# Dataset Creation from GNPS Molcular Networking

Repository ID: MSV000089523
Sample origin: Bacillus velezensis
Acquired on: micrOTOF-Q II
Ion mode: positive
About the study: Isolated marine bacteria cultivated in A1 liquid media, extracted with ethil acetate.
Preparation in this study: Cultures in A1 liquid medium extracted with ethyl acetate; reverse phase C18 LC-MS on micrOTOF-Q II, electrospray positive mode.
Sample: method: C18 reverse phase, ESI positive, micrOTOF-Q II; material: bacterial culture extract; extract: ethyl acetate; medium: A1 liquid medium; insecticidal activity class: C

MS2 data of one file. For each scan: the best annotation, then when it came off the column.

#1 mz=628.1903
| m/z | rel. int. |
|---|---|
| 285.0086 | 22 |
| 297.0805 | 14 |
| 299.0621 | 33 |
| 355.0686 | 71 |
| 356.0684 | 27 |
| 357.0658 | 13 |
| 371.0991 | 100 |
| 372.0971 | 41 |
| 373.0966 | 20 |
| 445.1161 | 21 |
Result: Fragments: 373.0966 C12H21O13+, 356.0684 C7H18NO15+, 355.0686 C8H19O15+, 285.0086 C7H9O12+. Formula only (level 4): ion C27H34NO16+; adduct uncertain. It comes off at 1921 s.

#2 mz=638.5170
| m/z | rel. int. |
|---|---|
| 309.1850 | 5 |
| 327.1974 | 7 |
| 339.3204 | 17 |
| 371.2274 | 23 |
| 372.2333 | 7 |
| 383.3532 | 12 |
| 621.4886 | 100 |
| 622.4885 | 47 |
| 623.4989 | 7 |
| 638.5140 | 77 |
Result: Fragments: 622.4885 C33H68NO9+, 621.4886 C34H69O9+. The ion is C34H72NO9+. It comes off at 1987 s.

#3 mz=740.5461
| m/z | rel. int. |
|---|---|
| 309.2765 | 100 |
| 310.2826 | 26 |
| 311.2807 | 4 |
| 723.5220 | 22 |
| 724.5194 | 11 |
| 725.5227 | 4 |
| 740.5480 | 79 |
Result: Ion C38H78NO12+, likely [M+NH4]+ of C38H74O12; structure open. It comes off at 1879 s.
Candidates for C38H74O12 [M+NH4]+, with the chance of each: CCCCCCCCC=CCCCCCCCC(=O)OCCOCCOCCOCCOCCOCCOCCOCCOCCOCCO (in silico): 19%; other: 81%

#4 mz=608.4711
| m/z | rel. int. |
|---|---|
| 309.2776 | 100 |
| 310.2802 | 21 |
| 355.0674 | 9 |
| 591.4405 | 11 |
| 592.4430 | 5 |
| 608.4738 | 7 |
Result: Assigned ions: 591.4405 C32H63O9+, 309.2776 C20H37O2+. Ion C32H66NO9+, likely [M+NH4]+ of C32H62O9; structure open. Likely class: Fatty Acyls. It comes off at 1894 s.
Candidates for C32H62O9 [M+NH4]+, with the chance of each: CCCCCCCCC=CCCCCCCCC(=O)OCCOCCOCCOCCOCCOCCOCCO (in silico): 17%; other: 83%

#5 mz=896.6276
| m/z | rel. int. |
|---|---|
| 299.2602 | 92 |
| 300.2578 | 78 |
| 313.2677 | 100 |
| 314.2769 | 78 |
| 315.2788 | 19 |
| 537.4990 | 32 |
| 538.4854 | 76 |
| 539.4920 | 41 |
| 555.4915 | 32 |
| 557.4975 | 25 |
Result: Assigned ions: 555.4915 C34H67O5+, 538.4854 C33H64NO4+. Level 4: C46H90NO15+. It comes off at 1918 s.
